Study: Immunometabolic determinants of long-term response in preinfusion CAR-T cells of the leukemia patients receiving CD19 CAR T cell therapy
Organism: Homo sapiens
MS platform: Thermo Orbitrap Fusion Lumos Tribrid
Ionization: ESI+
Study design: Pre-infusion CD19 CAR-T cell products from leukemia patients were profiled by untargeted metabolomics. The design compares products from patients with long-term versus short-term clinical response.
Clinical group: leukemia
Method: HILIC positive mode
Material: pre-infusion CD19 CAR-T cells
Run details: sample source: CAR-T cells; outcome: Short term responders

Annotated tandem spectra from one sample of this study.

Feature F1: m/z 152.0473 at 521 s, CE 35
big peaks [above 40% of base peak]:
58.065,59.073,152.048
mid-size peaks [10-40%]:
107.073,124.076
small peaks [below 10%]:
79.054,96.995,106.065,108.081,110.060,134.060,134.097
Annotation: Ion formula C6H11KNO+; adduct and structure open. Another ion of the same compound would help confirm this. Estimated probability 0.98.
Peak formulas, by exact mass: 152.048 = precursor; 79.054 = C6H7+ (loss of H4KNO); 58.065 = C3H8N+ (loss of C3H3KO)

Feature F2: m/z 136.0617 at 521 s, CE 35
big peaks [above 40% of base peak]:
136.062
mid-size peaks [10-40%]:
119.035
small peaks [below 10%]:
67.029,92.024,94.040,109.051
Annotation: Putatively Adenine (C5H5N5, [M+H]+): c1nc(N)c2nc[nH]c2n1. (Organoheterocyclic compounds > Imidazopyrimidines).
Peak formulas, by exact mass: 136.062 = precursor; 119.035 = C5H3N4+ (loss of NH3); 109.051 = C4H5N4+ (loss of HCN); 94.040 = C4H4N3+ (loss of CH2N2); 92.024 = C4H2N3+ (loss of CH4N2); 67.029 = C3H3N2+ (loss of C2H3N3)

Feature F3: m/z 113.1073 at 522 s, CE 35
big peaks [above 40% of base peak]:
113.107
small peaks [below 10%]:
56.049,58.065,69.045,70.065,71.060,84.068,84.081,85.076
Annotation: [M+H]+, C6H12N2, C1CN2CCN1CC2, 1,4-Diazabicyclo[2.2.2]octane [level 2]. Class: Diazinanes.
Peak formulas, by exact mass: 113.107 = precursor; 84.081 = C5H10N+ (loss of CH3N); 70.065 = C4H8N+ (loss of C2H5N); 58.065 = C3H8N+ (loss of C3H5N); 56.049 = C3H6N+ (loss of C3H7N)

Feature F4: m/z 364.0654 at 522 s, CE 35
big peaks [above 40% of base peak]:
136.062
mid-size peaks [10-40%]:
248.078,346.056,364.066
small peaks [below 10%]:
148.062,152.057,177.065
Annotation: C10H15N5O8P+; most likely C10H14N5O8P as [M+H]+. No structure assigned. Estimated probability 0.94.
Peak formulas, by exact mass: 364.066 = precursor; 346.056 = C10H13N5O7P+ (loss of H2O); 152.057 = C5H6N5O+; 148.062 = C6H6N5+; 136.062 = C5H6N5+
Chance of each structure for C10H14N5O8P [M+H]+: 0.07 Fosdenopterin, Nc1nc2c(c(=O)[nH]1)NC1C(N2)OC2COP(=O)(O)OC2C1(O)O; 0.03 Nc1ncnc2c1ncn2C1(O)OC(COP(=O)(O)O)C(O)C1O (in silico); 0.90 something else

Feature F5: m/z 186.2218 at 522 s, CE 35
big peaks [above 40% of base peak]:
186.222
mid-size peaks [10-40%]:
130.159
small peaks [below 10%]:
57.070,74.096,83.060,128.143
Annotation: Ion formula C12H28N+; adduct and structure open. Class: Organonitrogen compounds. Estimated probability 1.00.
Peak formulas, by exact mass: 186.222 = precursor; 130.159 = C8H20N+ (loss of C4H8); 128.143 = C8H18N+ (loss of C4H10); 74.096 = C4H12N+ (loss of C8H16); 57.070 = C4H9+ (loss of C8H19N)

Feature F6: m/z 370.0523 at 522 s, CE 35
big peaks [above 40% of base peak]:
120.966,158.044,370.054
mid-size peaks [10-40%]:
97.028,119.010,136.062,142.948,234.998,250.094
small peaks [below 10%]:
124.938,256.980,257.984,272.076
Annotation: [M+Na]+, C10H14N5O7P, Nc1ncnc2c1ncn2C1OC(COP(=O)(O)O)C(O)C1O, adenosine 5'-monophosphate [level 2]. Class: Nucleosides, nucleotides, and analogues / Purine nucleotides.
Peak formulas, by exact mass: 370.054 = precursor; 136.062 = C5H6N5+ protonated adenine; 119.010 = C5H4NaO2+; 97.028 = C5H5O2+

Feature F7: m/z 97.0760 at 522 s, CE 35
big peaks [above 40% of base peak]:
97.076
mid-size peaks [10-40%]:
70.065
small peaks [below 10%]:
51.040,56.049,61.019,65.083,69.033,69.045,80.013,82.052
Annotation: Ion formula C5H9N2+; adduct and structure open. Estimated probability 1.00.
Peak formulas, by exact mass: 97.076 = precursor; 70.065 = C4H8N+ (loss of HCN); 69.045 = C3H5N2+ (loss of C2H4); 56.049 = C3H6N+ (loss of C2H3N)

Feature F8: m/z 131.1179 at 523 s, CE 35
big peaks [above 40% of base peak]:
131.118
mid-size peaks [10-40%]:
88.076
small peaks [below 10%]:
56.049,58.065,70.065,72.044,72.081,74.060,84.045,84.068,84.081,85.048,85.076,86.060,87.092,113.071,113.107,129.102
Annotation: Level 3: C6H14N2O | [M+H]+ | 1-Piperazineethanol or isomer | OCCN1CCNCC1.
Peak formulas, by exact mass: 131.118 = precursor; 113.107 = C6H13N2+ (loss of H2O); 88.076 = C4H10NO+ (loss of C2H5N); 84.081 = C5H10N+ (loss of CH5NO); 70.065 = C4H8N+ (loss of C2H7NO); 58.065 = C3H8N+ (loss of C3H7NO); 56.049 = C3H6N+ (loss of C3H9NO)

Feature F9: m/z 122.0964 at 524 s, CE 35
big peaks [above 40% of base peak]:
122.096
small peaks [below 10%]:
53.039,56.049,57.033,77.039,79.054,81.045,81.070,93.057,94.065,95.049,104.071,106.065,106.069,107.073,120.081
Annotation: C8H12N+; most likely C8H11N as [M+H]+. No structure assigned. Class: Pyridines and derivatives. Estimated probability 0.97.
Peak formulas, by exact mass: 122.096 = precursor; 107.073 = C7H9N+•; 106.065 = C7H8N+ (loss of CH4); 94.065 = C6H8N+ (loss of C2H4); 81.070 = C6H9+ (loss of C2H3N); 79.054 = C6H7+ (loss of C2H5N); 77.039 = C6H5+ (loss of C2H7N); 56.049 = C3H6N+ (loss of C5H6); 53.039 = C4H5+ (loss of C4H7N)
Chance of each structure for C8H11N [M+H]+: 0.41 2,4,6-Trimethylpyridine, Cc1cc(C)nc(C)c1; 0.06 2,3,6-trimethylpyridine, Cc1ccc(C)c(C)n1; 0.53 something else

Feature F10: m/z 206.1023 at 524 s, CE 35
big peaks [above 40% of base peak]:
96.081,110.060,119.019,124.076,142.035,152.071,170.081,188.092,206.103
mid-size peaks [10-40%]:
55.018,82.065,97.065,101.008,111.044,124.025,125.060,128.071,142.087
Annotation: C8H16NO5+; most likely C8H15NO5 as [M+H]+. No structure assigned. Estimated probability 0.99.
Peak formulas, by exact mass: 206.103 = precursor; 188.092 = C8H14NO4+ (loss of H2O); 170.081 = C8H12NO3+ (loss of 2 H2O); 152.071 = C8H10NO2+ (loss of 3 H2O); 142.087 = C7H12NO2+ (loss of CH2O2 + H2O); 128.071 = C6H10NO2+ (loss of C2H6O3); 125.060 = C7H9O2+ (loss of CH7NO3); 124.076 = C7H10NO+ (loss of CH6O4); 124.025 = C2H6NO5+ (loss of C6H10); 111.044 = C6H7O2+ (loss of C2H9NO3); 110.060 = C6H8NO+ (loss of C2H8O4); 97.065 = C6H9O+ (loss of C2H7NO4); 96.081 = C6H10N+ (loss of C2H6O5); 82.065 = C5H8N+ (loss of C3H8O5); 55.018 = C3H3O+ (loss of C5H13NO4)
Chance of each structure for C8H15NO5 [M+H]+: 0.06 NC(CCC(=O)O)C(O)CCC(=O)O (in silico); 0.03 3-amino-4-hydroxyoctanedioic acid, NC(CC(=O)O)C(O)CCCC(=O)O; 0.03 NC(CCCC(=O)O)C(O)CC(=O)O (in silico); 0.88 something else

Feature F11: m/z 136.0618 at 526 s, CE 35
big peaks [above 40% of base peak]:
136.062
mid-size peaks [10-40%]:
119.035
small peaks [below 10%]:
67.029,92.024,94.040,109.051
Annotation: Neutral formula C5H5N5 ([M+H]+); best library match Adenine, SMILES Nc1ncnc2[nH]cnc12. Compound class: Organoheterocyclic compounds > Imidazopyrimidines. Possibly an in-source product of F6.
Peak formulas, by exact mass: 136.062 = precursor; 119.035 = C5H3N4+ (loss of NH3); 109.051 = C4H5N4+ (loss of HCN); 94.040 = C4H4N3+ (loss of CH2N2); 92.024 = C4H2N3+ (loss of CH4N2); 67.029 = C3H3N2+ (loss of C2H3N3)

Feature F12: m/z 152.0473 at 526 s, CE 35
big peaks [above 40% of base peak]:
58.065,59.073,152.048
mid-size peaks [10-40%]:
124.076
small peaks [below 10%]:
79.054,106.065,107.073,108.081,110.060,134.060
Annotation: Ion formula C6H11KNO+; adduct and structure open. Another ion of the same compound would help confirm this. Estimated probability 0.98.
Peak formulas, by exact mass: 152.048 = precursor; 79.054 = C6H7+ (loss of H4KNO); 58.065 = C3H8N+ (loss of C3H3KO)

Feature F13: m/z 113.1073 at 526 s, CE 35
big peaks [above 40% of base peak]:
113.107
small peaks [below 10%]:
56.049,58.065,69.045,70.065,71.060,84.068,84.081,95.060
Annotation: [M+H]+ of 1,4-Diazabicyclo[2.2.2]octane (C6H12N2); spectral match. C1CN2CCN1CC2. Belongs to Organoheterocyclic compounds > Diazinanes.
Peak formulas, by exact mass: 113.107 = precursor; 84.081 = C5H10N+ (loss of CH3N); 70.065 = C4H8N+ (loss of C2H5N); 58.065 = C3H8N+ (loss of C3H5N); 56.049 = C3H6N+ (loss of C3H7N)

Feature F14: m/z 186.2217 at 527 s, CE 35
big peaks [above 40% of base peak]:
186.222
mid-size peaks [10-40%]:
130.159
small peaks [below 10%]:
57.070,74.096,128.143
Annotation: Ion formula C12H28N+; adduct and structure open. Class: Organonitrogen compounds. Estimated probability 1.00.
Peak formulas, by exact mass: 186.222 = precursor; 130.159 = C8H20N+ (loss of C4H8); 128.143 = C8H18N+ (loss of C4H10); 74.096 = C4H12N+ (loss of C8H16); 57.070 = C4H9+ (loss of C8H19N)

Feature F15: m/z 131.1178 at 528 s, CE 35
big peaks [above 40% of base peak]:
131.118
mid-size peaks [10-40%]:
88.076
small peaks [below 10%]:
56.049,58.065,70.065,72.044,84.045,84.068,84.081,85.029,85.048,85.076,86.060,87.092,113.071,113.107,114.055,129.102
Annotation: Ion formula C6H15N2O+; adduct and structure open. Class: Diazinanes. Possibly formed in the source. Estimated probability 1.00.
Peak formulas, by exact mass: 131.118 = precursor; 113.107 = C6H13N2+ (loss of H2O); 88.076 = C4H10NO+ (loss of C2H5N); 87.092 = C4H11N2+ (loss of C2H4O); 86.060 = C4H8NO+ (loss of C2H7N); 85.076 = C4H9N2+ (loss of C2H6O); 84.081 = C5H10N+ (loss of CH5NO); 72.044 = C3H6NO+ (loss of C3H9N); 70.065 = C4H8N+ (loss of C2H7NO); 58.065 = C3H8N+ (loss of C3H7NO); 56.049 = C3H6N+ (loss of C3H9NO)

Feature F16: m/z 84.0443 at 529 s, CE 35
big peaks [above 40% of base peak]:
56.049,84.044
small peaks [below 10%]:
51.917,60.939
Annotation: Ion formula C4H6NO+; adduct and structure open. Possibly formed in the source. Estimated probability 0.97.
Peak formulas, by exact mass: 84.044 = precursor; 56.049 = C3H6N+ (loss of CO)

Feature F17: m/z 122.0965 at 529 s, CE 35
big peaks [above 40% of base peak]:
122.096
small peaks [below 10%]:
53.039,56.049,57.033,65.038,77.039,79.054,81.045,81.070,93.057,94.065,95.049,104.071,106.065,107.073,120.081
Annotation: Ion formula C8H12N+; adduct and structure open. Class: Pyridines and derivatives. Estimated probability 1.00.
Peak formulas, by exact mass: 122.096 = precursor; 107.073 = C7H9N+•; 106.065 = C7H8N+ (loss of CH4); 94.065 = C6H8N+ (loss of C2H4); 81.070 = C6H9+ (loss of C2H3N); 79.054 = C6H7+ (loss of C2H5N); 77.039 = C6H5+ (loss of C2H7N); 65.038 = C5H5+ (loss of C3H7N); 56.049 = C3H6N+ (loss of C5H6); 53.039 = C4H5+ (loss of C4H7N)

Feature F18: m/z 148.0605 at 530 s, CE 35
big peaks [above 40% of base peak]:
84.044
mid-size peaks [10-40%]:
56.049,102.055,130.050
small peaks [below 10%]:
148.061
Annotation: C5H9NO4, seen as [M+H]+. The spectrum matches glutamic acid, NC(CCC(=O)O)C(=O)O (MSI level 2). Compound class: Carboxylic acids and derivatives.
Peak formulas, by exact mass: 148.061 = precursor; 130.050 = C5H8NO3+ (loss of H2O); 102.055 = C4H8NO2+ (loss of CH2O2); 84.044 = C4H6NO+ (loss of CH2O2 + H2O); 56.049 = C3H6N+ (loss of C2H4O4)

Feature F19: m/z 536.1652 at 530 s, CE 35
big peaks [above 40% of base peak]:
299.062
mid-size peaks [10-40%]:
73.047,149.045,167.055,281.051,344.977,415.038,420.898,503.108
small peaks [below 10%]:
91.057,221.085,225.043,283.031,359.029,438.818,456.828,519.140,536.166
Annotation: Unassigned.

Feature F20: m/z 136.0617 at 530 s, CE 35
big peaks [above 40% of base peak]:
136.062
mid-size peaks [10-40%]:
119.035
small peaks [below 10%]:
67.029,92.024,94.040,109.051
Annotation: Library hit: Adenine; C5H5N5; [M+H]+; Nc1ncnc2[nH]cnc12. Class: Organoheterocyclic compounds / Imidazopyrimidines.
Peak formulas, by exact mass: 136.062 = precursor; 119.035 = C5H3N4+ (loss of NH3); 109.051 = C4H5N4+ (loss of HCN); 94.040 = C4H4N3+ (loss of CH2N2); 92.024 = C4H2N3+ (loss of CH4N2); 67.029 = C3H3N2+ (loss of C2H3N3)
